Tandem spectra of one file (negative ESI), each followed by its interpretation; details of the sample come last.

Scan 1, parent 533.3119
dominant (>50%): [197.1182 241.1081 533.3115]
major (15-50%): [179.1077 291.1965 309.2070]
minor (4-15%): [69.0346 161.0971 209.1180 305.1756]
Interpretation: Likely formula C30H46O8 ([M-H]-, ion C30H45O8-). (p = 0.96). CE 27.5.
Fragment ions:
- m/z 69.0346 C4H5O-
- m/z 161.0971 C11H13O-
- m/z 179.1077 C11H15O2-
- m/z 197.1182 C11H17O3-
- m/z 209.1180 C12H17O3-
- m/z 241.1081 C12H17O5-
- m/z 291.1965 C18H27O3-
- m/z 305.1756 C18H25O4-
- m/z 309.2070 C18H29O4-
- m/z 533.3115 C30H45O8- precursor

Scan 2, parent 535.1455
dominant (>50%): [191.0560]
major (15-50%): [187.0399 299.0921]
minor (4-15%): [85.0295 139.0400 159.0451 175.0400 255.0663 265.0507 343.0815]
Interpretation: Likely formula C25H28O13 ([M-H]-, ion C25H27O13-). (p = 0.91). CE 27.5.
Fragment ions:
- m/z 85.0295 C4H5O2-
- m/z 139.0400 C7H7O3-
- m/z 159.0451 C10H7O2-
- m/z 175.0400 C10H7O3-
- m/z 187.0399 C11H7O3-
- m/z 191.0560 C7H11O6-
- m/z 255.0663 C15H11O4-
- m/z 265.0507 C16H9O4-
- m/z 299.0921 C17H15O5-

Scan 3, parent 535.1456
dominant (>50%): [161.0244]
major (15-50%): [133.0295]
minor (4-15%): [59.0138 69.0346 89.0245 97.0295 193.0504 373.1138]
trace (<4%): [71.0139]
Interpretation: Likely formula C25H28O13 ([M-H]-, ion C25H27O13-). (p = 0.99). CE 27.5.
Fragment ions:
- m/z 59.0138 C2H3O2-
- m/z 69.0346 C4H5O-
- m/z 89.0245 C3H5O3-
- m/z 97.0295 C5H5O2-
- m/z 133.0295 C8H5O2-
- m/z 161.0244 C9H5O3-
- m/z 193.0504 C10H9O4-
- m/z 373.1138 C16H21O10-

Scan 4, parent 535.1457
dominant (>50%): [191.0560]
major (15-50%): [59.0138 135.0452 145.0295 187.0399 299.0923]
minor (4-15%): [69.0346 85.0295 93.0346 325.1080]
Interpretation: Likely formula C25H28O13 ([M-H]-, ion C25H27O13-). (p = 0.87). CE 27.5.
Fragment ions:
- m/z 59.0138 C2H3O2-
- m/z 69.0346 C4H5O-
- m/z 85.0295 C4H5O2-
- m/z 93.0346 C6H5O-
- m/z 135.0452 C8H7O2-
- m/z 145.0295 C9H5O2-
- m/z 187.0399 C11H7O3-
- m/z 191.0560 C7H11O6-
- m/z 299.0923 C17H15O5-
- m/z 325.1080 C19H17O5-

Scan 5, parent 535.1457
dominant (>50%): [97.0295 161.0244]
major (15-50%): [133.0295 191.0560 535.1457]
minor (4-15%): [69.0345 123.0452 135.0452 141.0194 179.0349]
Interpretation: Likely formula C25H28O13 ([M-H]-, ion C25H27O13-). (p = 0.99). CE 27.5.
Fragment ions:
- m/z 69.0345 C4H5O-
- m/z 97.0295 C5H5O2-
- m/z 123.0452 C7H7O2-
- m/z 133.0295 C8H5O2-
- m/z 135.0452 C8H7O2-
- m/z 141.0194 C6H5O4-
- m/z 161.0244 C9H5O3-
- m/z 179.0349 C9H7O4-
- m/z 191.0560 C7H11O6-
- m/z 535.1457 C25H27O13- precursor

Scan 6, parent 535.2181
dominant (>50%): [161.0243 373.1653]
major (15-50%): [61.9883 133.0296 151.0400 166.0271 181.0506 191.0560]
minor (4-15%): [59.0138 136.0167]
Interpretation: Best ion formula, uncertain: C27H35O11-. (p = 0.83). CE 27.5.
Fragment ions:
- m/z 59.0138 C2H3O2-
- m/z 133.0296 C8H5O2-
- m/z 136.0167 C7H4O3-•
- m/z 151.0400 C8H7O3-
- m/z 161.0243 C9H5O3-
- m/z 166.0271 C8H6O4-•
- m/z 181.0506 C9H9O4-
- m/z 191.0560 C7H11O6-
- m/z 373.1653 C21H25O6-

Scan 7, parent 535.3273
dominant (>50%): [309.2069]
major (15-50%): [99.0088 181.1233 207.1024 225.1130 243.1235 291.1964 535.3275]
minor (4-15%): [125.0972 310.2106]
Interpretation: The ion is C30H47O8-. (p = 0.99). CE 27.5.
Fragment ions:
- m/z 99.0088 C4H3O3-
- m/z 125.0972 C8H13O-
- m/z 181.1233 C11H17O2-
- m/z 207.1024 C12H15O3-
- m/z 225.1130 C12H17O4-
- m/z 243.1235 C12H19O5-
- m/z 291.1964 C18H27O3-
- m/z 309.2069 C18H29O4-
- m/z 535.3275 C30H47O8- precursor

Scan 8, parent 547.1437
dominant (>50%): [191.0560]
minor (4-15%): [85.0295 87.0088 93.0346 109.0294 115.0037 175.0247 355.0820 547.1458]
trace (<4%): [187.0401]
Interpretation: Likely formula C26H28O13 ([M-H]-, ion C26H27O13-). (p = 0.98). CE 27.5.
Fragment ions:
- m/z 85.0295 C4H5O2-
- m/z 87.0088 C3H3O3-
- m/z 93.0346 C6H5O-
- m/z 109.0294 C6H5O2-
- m/z 115.0037 C4H3O4-
- m/z 175.0247 C6H7O6-
- m/z 191.0560 C7H11O6-
- m/z 355.0820 C19H15O7-
- m/z 547.1458 C26H27O13- precursor
Candidates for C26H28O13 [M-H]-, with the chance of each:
- 0.07 COC(CC(=O)OC1(C(=O)O)CC(O)C(O)C(OC(=O)C=Cc2ccc(O)c(O)c2)C1)c1ccc(O)c(O)c1
- 0.04 COC(CC(=O)OC1CC(OC(=O)C=Cc2ccc(O)c(O)c2)(C(=O)O)CC(O)C1O)c1ccc(O)c(O)c1
- 0.03 COC(=O)C1C(c2ccc(O)c(O)c2)C(C(=O)OC2CC(O)(C(=O)O)CC(O)C2O)C1c1ccc(O)c(O)c1 (in silico)
- 0.86 not listed

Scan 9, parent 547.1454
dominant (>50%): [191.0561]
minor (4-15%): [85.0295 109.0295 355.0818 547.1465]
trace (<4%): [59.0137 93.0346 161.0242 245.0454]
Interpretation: Likely formula C26H28O13 ([M-H]-, ion C26H27O13-). (p = 0.98). CE 27.5.
Fragment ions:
- m/z 85.0295 C4H5O2-
- m/z 109.0295 C6H5O2-
- m/z 191.0561 C7H11O6-
- m/z 355.0818 C19H15O7-
- m/z 547.1465 C26H27O13- precursor
Candidates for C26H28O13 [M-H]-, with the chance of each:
- 0.07 COC(CC(=O)OC1(C(=O)O)CC(O)C(O)C(OC(=O)C=Cc2ccc(O)c(O)c2)C1)c1ccc(O)c(O)c1
- 0.04 COC(CC(=O)OC1CC(OC(=O)C=Cc2ccc(O)c(O)c2)(C(=O)O)CC(O)C1O)c1ccc(O)c(O)c1
- 0.03 COC(=O)C1C(c2ccc(O)c(O)c2)C(C(=O)OC2CC(O)(C(=O)O)CC(O)C2O)C1c1ccc(O)c(O)c1 (in silico)
- 0.86 not listed

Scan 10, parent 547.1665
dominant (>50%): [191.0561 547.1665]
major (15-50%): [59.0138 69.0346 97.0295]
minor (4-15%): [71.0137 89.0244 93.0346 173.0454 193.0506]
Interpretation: The ion is C23H31O15-. (p = 0.99). CE 27.5.
Fragment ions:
- m/z 59.0138 C2H3O2-
- m/z 69.0346 C4H5O-
- m/z 71.0137 C3H3O2-
- m/z 89.0244 C3H5O3-
- m/z 93.0346 C6H5O-
- m/z 97.0295 C5H5O2-
- m/z 173.0454 C7H9O5-
- m/z 191.0561 C7H11O6-
- m/z 193.0506 C10H9O4-
- m/z 547.1665 C23H31O15- precursor

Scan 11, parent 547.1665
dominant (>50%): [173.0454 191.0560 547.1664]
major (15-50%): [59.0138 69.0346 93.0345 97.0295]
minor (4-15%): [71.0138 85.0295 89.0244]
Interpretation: Likely formula C23H32O15 ([M-H]-, ion C23H31O15-). (p = 0.99). CE 27.5.
Fragment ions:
- m/z 59.0138 C2H3O2-
- m/z 69.0346 C4H5O-
- m/z 71.0138 C3H3O2-
- m/z 85.0295 C4H5O2-
- m/z 89.0244 C3H5O3-
- m/z 93.0345 C6H5O-
- m/z 97.0295 C5H5O2-
- m/z 173.0454 C7H9O5-
- m/z 191.0560 C7H11O6-
- m/z 547.1664 C23H31O15- precursor

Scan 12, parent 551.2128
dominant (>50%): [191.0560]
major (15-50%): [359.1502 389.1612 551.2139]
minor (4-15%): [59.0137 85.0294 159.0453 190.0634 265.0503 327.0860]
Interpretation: The ion is C27H35O12-. (p = 0.99). CE 27.5.
Fragment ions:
- m/z 59.0137 C2H3O2-
- m/z 85.0294 C4H5O2-
- m/z 159.0453 C10H7O2-
- m/z 190.0634 C11H10O3-•
- m/z 191.0560 C7H11O6-
- m/z 265.0503 C16H9O4-
- m/z 359.1502 C20H23O6-
- m/z 389.1612 C21H25O7-
- m/z 551.2139 C27H35O12- precursor

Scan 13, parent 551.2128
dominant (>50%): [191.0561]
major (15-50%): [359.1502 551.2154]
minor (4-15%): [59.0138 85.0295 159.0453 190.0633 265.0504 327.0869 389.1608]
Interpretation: The ion is C27H35O12-. (p = 0.99). CE 27.5.
Fragment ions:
- m/z 59.0138 C2H3O2-
- m/z 85.0295 C4H5O2-
- m/z 159.0453 C10H7O2-
- m/z 191.0561 C7H11O6-
- m/z 265.0504 C16H9O4-
- m/z 327.0869 C18H15O6-
- m/z 359.1502 C20H23O6-
- m/z 389.1608 C21H25O7-
- m/z 551.2154 C27H35O12- precursor

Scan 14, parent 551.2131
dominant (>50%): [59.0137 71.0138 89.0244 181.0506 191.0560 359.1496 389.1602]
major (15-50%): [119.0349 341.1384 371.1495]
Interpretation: The ion is C27H35O12-. (p = 0.90). CE 27.5.
Fragment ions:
- m/z 59.0137 C2H3O2-
- m/z 71.0138 C3H3O2-
- m/z 89.0244 C3H5O3-
- m/z 119.0349 C4H7O4-
- m/z 181.0506 C9H9O4-
- m/z 191.0560 C7H11O6-
- m/z 359.1496 C20H23O6-
- m/z 371.1495 C21H23O6-
- m/z 389.1602 C21H25O7-

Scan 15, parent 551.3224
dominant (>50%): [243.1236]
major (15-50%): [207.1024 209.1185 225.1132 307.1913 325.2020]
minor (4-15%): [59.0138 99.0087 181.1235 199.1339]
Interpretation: The ion is C30H47O9-. (p = 0.98). CE 27.5.
Fragment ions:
- m/z 59.0138 C2H3O2-
- m/z 99.0087 C4H3O3-
- m/z 181.1235 C11H17O2-
- m/z 199.1339 C11H19O3-
- m/z 207.1024 C12H15O3-
- m/z 209.1185 C12H17O3-
- m/z 225.1132 C12H17O4-
- m/z 243.1236 C12H19O5-
- m/z 307.1913 C18H27O4-
- m/z 325.2020 C18H29O5-

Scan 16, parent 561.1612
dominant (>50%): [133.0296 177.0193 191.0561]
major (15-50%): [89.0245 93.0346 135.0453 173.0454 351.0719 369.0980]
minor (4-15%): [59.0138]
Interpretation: Likely formula C27H30O13 ([M-H]-, ion C27H29O13-). (p = 0.99). CE 27.5.
Fragment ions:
- m/z 59.0138 C2H3O2-
- m/z 89.0245 C3H5O3-
- m/z 93.0346 C6H5O-
- m/z 133.0296 C8H5O2-
- m/z 135.0453 C8H7O2-
- m/z 173.0454 C7H9O5-
- m/z 177.0193 C9H5O4-
- m/z 191.0561 C7H11O6-
- m/z 351.0719 C16H15O9-
- m/z 369.0980 C20H17O7-

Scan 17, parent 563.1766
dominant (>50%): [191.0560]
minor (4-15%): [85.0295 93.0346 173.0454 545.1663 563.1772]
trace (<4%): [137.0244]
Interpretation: Likely formula C27H32O13 ([M-H]-, ion C27H31O13-). (p = 0.95). CE 27.5.
Fragment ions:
- m/z 85.0295 C4H5O2-
- m/z 93.0346 C6H5O-
- m/z 173.0454 C7H9O5-
- m/z 191.0560 C7H11O6-
- m/z 545.1663 C27H29O12-
- m/z 563.1772 C27H31O13- precursor

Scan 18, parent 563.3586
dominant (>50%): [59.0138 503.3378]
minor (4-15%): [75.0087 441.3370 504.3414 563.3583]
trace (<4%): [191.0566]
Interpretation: The ion is C32H51O8-. (p = 0.99). CE 27.5.
Fragment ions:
- m/z 59.0138 C2H3O2-
- m/z 75.0087 C2H3O3-
- m/z 441.3370 C29H45O3-
- m/z 503.3378 C30H47O6-
- m/z 563.3583 C32H51O8- precursor

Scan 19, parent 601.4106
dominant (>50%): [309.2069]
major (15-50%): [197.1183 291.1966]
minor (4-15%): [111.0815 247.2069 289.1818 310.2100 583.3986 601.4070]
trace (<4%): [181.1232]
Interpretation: The ion is C36H57O7-. (p = 0.94). CE 27.5.
Fragment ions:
- m/z 111.0815 C7H11O-
- m/z 197.1183 C11H17O3-
- m/z 247.2069 C17H27O-
- m/z 289.1818 C18H25O3-
- m/z 291.1966 C18H27O3-
- m/z 309.2069 C18H29O4-
- m/z 601.4070 C36H57O7- precursor

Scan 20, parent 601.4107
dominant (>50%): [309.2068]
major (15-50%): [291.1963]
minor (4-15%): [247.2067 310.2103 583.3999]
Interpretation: The ion is C36H57O7-. (p = 0.94). CE 27.5.
Fragment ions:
- m/z 247.2067 C17H27O-
- m/z 291.1963 C18H27O3-
- m/z 309.2068 C18H29O4-
- m/z 583.3999 C36H55O6-

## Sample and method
Source given for the study: Nyssa sinensis
Acquired on: Q Exactive
Dataset: Reference metabolome of Nyssa sinensis, several tissues, redundant spectra removed
